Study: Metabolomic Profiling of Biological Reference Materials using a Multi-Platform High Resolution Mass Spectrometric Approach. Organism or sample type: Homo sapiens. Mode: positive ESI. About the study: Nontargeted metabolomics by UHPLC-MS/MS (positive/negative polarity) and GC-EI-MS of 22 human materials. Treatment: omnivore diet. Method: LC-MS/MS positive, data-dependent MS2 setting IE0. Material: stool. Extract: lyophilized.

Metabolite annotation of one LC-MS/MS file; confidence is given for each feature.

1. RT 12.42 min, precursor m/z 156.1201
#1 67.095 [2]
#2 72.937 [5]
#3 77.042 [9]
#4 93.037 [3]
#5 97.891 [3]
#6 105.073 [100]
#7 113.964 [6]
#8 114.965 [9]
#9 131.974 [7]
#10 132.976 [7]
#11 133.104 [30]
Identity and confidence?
Unknown.

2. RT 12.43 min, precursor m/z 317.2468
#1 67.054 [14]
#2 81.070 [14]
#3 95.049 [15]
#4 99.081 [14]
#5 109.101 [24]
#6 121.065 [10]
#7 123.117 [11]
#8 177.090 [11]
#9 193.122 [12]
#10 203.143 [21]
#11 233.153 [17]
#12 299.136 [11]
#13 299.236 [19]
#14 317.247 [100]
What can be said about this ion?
Composition C21H33O2+; not identified further.
Peak formulas, by exact mass: 67.054: C5H7+; 81.070: C6H9+; 95.049: C6H7O+; 99.081: C6H11O+; 109.101: C8H13+; 121.065: C8H9O+; 123.117: C9H15+; 177.090: C11H13O2+; 193.122: C12H17O2+; 203.143: C14H19O+; 233.153: C15H21O2+ (C6H12 lost); 299.236: C21H31O+ (H2O lost); 317.247: precursor

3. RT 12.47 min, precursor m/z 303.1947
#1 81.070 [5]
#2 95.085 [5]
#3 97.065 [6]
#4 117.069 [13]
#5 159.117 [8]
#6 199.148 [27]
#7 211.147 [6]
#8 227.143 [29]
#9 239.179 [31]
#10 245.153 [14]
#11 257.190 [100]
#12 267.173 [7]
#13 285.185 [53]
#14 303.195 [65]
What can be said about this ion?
Composition C19H27O3+; not identified further.
Peak formulas, by exact mass: 81.070: C6H9+; 95.085: C7H11+; 97.065: C6H9O+; 117.069: C9H9+; 159.117: C12H15+; 199.148: C15H19+; 211.147: C16H19+ (C3H8O3 lost); 227.143: C16H19O+ (C3H8O2 lost); 239.179: C18H23+ (CH2O2 + H2O lost); 245.153: C16H21O2+ (C3H6O lost); 257.190: C18H25O+ (CH2O2 lost); 285.185: C19H25O2+ (H2O lost); 303.195: precursor

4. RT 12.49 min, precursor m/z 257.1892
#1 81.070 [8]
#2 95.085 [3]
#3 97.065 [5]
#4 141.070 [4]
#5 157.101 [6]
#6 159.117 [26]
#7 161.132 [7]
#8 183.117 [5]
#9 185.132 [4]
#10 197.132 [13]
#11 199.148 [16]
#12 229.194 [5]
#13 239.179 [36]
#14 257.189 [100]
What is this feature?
Composition C18H25O+; not identified further. May be an in-source fragment of 3.
Peak formulas, by exact mass: 81.070: C6H9+; 95.085: C7H11+; 97.065: C6H9O+; 141.070: C11H9+; 157.101: C12H13+; 159.117: C12H15+ (C6H10O lost); 161.132: C12H17+ (C6H8O lost); 183.117: C14H15+ (C4H10O lost); 185.132: C14H17+ (C4H8O lost); 197.132: C15H17+ (C3H8O lost); 199.148: C15H19+ (C3H6O lost); 229.194: C17H25+ (CO lost); 239.179: C18H23+ (H2O lost); 257.189: precursor

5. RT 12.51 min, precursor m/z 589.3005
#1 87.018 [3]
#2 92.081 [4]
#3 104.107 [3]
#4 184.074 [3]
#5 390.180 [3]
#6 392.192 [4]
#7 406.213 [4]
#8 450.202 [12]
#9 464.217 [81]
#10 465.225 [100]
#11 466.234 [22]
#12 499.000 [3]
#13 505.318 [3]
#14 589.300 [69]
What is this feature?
Likely formula C33H40N4O6 ([M+H]+, ion C33H41N4O6+).
Peak formulas, by exact mass: 450.202: C25H28N3O5+; 464.217: C26H30N3O5+; 466.234: C26H32N3O5+; 589.300: precursor
Structure candidates for C33H40N4O6 [M+H]+, most likely first: CC=C1C(=CC2=NC(=Cc3[nH]c(CC4NC(=O)C(CC)=C4C)c(C)c3CCC(=O)O)C(CCC(=O)O)=C2C)NC(=O)C1C (in silico): 0.13; not listed: 0.87

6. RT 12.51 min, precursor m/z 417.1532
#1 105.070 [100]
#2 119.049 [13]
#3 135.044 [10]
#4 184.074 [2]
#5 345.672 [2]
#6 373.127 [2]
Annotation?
No annotation.

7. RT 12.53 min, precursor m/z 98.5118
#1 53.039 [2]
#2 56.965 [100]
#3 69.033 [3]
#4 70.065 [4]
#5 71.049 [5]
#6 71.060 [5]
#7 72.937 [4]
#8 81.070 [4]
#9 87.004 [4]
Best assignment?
Unassigned.

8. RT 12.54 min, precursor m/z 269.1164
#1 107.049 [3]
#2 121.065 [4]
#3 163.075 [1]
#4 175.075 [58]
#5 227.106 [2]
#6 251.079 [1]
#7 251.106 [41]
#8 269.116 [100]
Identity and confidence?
Composition C17H17O3+; not identified further.
Peak formulas, by exact mass: 107.049: C7H7O+; 121.065: C8H9O+; 175.075: C11H11O2+ (C6H6O lost); 251.106: C17H15O2+ (H2O lost); 269.116: precursor

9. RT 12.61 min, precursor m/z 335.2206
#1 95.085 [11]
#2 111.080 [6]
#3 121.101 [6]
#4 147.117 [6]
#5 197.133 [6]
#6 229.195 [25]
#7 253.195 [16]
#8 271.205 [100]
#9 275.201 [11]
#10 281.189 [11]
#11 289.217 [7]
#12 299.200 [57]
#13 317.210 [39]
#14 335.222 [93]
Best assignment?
Likely formula C20H30O4 ([M+H]+, ion C20H31O4+).
Peak formulas, by exact mass: 95.085: C7H11+; 111.080: C7H11O+; 121.101: C9H13+; 147.117: C11H15+; 229.195: C17H25+; 253.195: C19H25+ (CH6O4 lost); 271.205: C19H27O+ (CH2O2 + H2O lost); 281.189: C20H25O+ (3 H2O lost); 299.200: C20H27O2+ (2 H2O lost); 317.210: C20H29O3+ (H2O lost); 335.222: precursor
Structure candidates for C20H30O4 [M+H]+, most likely first: C=CC1(C)CC(O)C2(CCC3C(C)(C(=O)O)CCCC3(C)C2=O)C1: 0.16; not listed: 0.84

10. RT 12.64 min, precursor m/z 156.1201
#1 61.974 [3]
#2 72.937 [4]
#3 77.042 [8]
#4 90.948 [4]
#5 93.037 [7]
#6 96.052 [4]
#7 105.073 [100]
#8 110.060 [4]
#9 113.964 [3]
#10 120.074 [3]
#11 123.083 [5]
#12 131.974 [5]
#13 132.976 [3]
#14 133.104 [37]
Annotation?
Unassigned.

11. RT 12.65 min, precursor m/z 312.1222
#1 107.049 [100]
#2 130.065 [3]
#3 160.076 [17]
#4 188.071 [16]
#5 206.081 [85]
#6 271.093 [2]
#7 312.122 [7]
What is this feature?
Composition C18H18NO4+; not identified further.
Peak formulas, by exact mass: 107.049: C7H7O+; 160.076: C10H10NO+; 188.071: C11H10NO2+; 206.081: C11H12NO3+; 312.122: precursor

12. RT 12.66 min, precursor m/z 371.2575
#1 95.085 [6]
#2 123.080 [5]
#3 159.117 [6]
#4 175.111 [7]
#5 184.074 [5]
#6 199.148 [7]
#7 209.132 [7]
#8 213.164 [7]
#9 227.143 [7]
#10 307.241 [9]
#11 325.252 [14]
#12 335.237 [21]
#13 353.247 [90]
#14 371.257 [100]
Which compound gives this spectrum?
Level 3: related to the [M+H-H2O]+ ion of 12-Ketolithocholic acid, CC(CCC(=O)O)C1CCC2C3CCC4CC(O)CCC4(C)C3CC(=O)C12C, with -H2 (-2.0157 Da). That gives C24H35O3+. The formula is firmer than the structure.
Peak formulas, by exact mass: 95.085: C7H11+; 123.080: C8H11O+; 159.117: C12H15+; 199.148: C15H19+; 209.132: C16H17+; 213.164: C16H21+; 227.143: C16H19O+; 307.241: C23H31+ (CH2O2 + H2O lost); 325.252: C23H33O+ (CH2O2 lost); 335.237: C24H31O+ (2 H2O lost); 353.247: C24H33O2+ (H2O lost); 371.257: precursor

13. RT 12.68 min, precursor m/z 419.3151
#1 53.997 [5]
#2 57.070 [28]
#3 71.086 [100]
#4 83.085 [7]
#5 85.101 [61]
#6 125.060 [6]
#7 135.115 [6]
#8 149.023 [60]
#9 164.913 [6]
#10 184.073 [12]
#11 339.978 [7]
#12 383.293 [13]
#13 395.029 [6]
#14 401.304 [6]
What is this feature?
Composition C26H43O4+; not identified further.
Peak formulas, by exact mass: 57.070: C4H9+; 71.086: C5H11+; 83.085: C6H11+; 85.101: C6H13+; 125.060: C7H9O2+; 149.023: C8H5O3+; 184.073: C9H12O4+•; 383.293: C26H39O2+ (2 H2O lost); 401.304: C26H41O3+ (H2O lost)

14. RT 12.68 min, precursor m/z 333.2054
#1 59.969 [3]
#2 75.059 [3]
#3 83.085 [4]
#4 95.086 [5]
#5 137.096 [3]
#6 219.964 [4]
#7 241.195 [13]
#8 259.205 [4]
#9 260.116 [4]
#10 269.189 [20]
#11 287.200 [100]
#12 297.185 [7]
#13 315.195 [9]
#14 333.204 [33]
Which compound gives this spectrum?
Composition C20H29O4+; not identified further.
Peak formulas, by exact mass: 83.085: C6H11+; 95.086: C7H11+; 241.195: C18H25+ (C2H4O4 lost); 259.205: C18H27O+ (C2H2O3 lost); 269.189: C19H25O+ (CH2O2 + H2O lost); 287.200: C19H27O2+ (CH2O2 lost); 297.185: C20H25O2+ (2 H2O lost); 315.195: C20H27O3+ (H2O lost); 333.204: precursor

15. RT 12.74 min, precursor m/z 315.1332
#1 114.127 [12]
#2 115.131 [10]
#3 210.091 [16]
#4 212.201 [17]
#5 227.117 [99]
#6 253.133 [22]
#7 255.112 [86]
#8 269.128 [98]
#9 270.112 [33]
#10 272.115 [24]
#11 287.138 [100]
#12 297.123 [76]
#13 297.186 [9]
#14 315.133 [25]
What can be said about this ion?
Likely formula C17H18N2O4 ([M+H]+, ion C17H19N2O4+).
Peak formulas, by exact mass: 210.091: C14H12NO+; 227.117: C14H15N2O+ (C3H4O3 lost); 253.133: C16H17N2O+ (CH2O3 lost); 255.112: C15H15N2O2+ (C2H4O2 lost); 269.128: C16H17N2O2+ (CH2O2 lost); 270.112: C16H16NO3+ (CH3NO lost); 272.115: C15H16N2O3+•; 287.138: C16H19N2O3+ (CO lost); 297.123: C17H17N2O3+ (H2O lost); 315.133: precursor
Structure candidates for C17H18N2O4 [M+H]+, most likely first: C=CC1=C(C)C(=O)NC1=Cc1[nH]c(C=O)c(CCC(=O)O)c1C: 0.18; C=CC1=C(C)C(=Cc2[nH]c(C=O)c(CCC(=O)O)c2C)NC1=O: 0.09; not listed: 0.73

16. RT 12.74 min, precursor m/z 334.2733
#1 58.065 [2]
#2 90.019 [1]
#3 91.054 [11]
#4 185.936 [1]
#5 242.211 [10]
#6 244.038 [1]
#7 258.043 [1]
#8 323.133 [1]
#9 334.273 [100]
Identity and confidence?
Likely formula C21H36NO2 ([M]+, ion C21H36NO2+).
Peak formulas, by exact mass: 58.065: C3H8N+; 91.054: C7H7+; 242.211: C14H28NO2+ (C7H8 lost); 334.273: precursor
Structure candidates for C21H36NO2 [M]+, most likely first: C[N+](C)(CCCCCCCCCCCC(=O)O)Cc1ccccc1 (in silico): 0.20; not listed: 0.80

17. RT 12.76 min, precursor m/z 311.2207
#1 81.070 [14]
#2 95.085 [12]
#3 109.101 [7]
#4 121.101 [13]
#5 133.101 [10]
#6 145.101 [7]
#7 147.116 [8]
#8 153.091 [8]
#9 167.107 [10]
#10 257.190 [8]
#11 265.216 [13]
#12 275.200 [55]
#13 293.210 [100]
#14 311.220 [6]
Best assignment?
Composition C18H31O4+; not identified further.
Peak formulas, by exact mass: 81.070: C6H9+; 95.085: C7H11+; 109.101: C8H13+; 121.101: C9H13+; 133.101: C10H13+; 145.101: C11H13+; 147.116: C11H15+; 153.091: C9H13O2+; 167.107: C10H15O2+; 257.190: C18H25O+ (3 H2O lost); 265.216: C17H29O2+ (CH2O2 lost); 275.200: C18H27O2+ (2 H2O lost); 293.210: C18H29O3+ (H2O lost); 311.220: precursor

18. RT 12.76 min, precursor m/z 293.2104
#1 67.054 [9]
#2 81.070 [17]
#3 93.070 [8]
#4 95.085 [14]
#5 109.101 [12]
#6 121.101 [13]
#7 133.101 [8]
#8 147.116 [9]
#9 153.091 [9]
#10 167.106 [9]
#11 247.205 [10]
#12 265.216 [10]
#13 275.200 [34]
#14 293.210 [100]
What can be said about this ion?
Composition C18H29O3+; not identified further. Co-elutes with 17, which gives this ion as a fragment: possibly formed in the source.
Peak formulas, by exact mass: 67.054: C5H7+; 81.070: C6H9+; 93.070: C7H9+; 95.085: C7H11+; 109.101: C8H13+; 121.101: C9H13+; 133.101: C10H13+; 147.116: C11H15+; 153.091: C9H13O2+; 167.106: C10H15O2+; 247.205: C17H27O+ (CH2O2 lost); 265.216: C17H29O2+ (CO lost); 275.200: C18H27O2+ (H2O lost); 293.210: precursor

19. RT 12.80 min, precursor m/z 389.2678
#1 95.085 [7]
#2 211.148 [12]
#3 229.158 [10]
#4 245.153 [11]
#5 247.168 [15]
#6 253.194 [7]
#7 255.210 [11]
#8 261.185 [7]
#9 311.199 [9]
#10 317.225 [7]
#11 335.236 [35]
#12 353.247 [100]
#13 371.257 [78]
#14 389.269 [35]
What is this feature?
Composition C24H37O4+; not identified further. Class: Steroids and steroid derivatives.
Peak formulas, by exact mass: 95.085: C7H11+; 211.148: C16H19+; 229.158: C16H21O+; 245.153: C16H21O2+; 253.194: C19H25+; 255.210: C19H27+; 261.185: C17H25O2+; 311.199: C21H27O2+ (C3H10O2 lost); 317.225: C24H29+ (H8O4 lost); 335.236: C24H31O+ (3 H2O lost); 353.247: C24H33O2+ (2 H2O lost); 371.257: C24H35O3+ (H2O lost); 389.269: precursor

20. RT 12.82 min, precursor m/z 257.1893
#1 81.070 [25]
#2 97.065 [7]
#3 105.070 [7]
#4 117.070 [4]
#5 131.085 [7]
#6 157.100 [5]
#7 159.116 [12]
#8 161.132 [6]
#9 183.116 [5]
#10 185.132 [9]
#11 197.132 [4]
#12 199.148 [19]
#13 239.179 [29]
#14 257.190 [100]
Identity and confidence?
Composition C18H25O+; not identified further.
Peak formulas, by exact mass: 81.070: C6H9+; 97.065: C6H9O+; 105.070: C8H9+; 117.070: C9H9+; 131.085: C10H11+; 157.100: C12H13+; 159.116: C12H15+ (C6H10O lost); 161.132: C12H17+ (C6H8O lost); 183.116: C14H15+ (C4H10O lost); 185.132: C14H17+ (C4H8O lost); 197.132: C15H17+ (C3H8O lost); 199.148: C15H19+ (C3H6O lost); 239.179: C18H23+ (H2O lost); 257.190: precursor
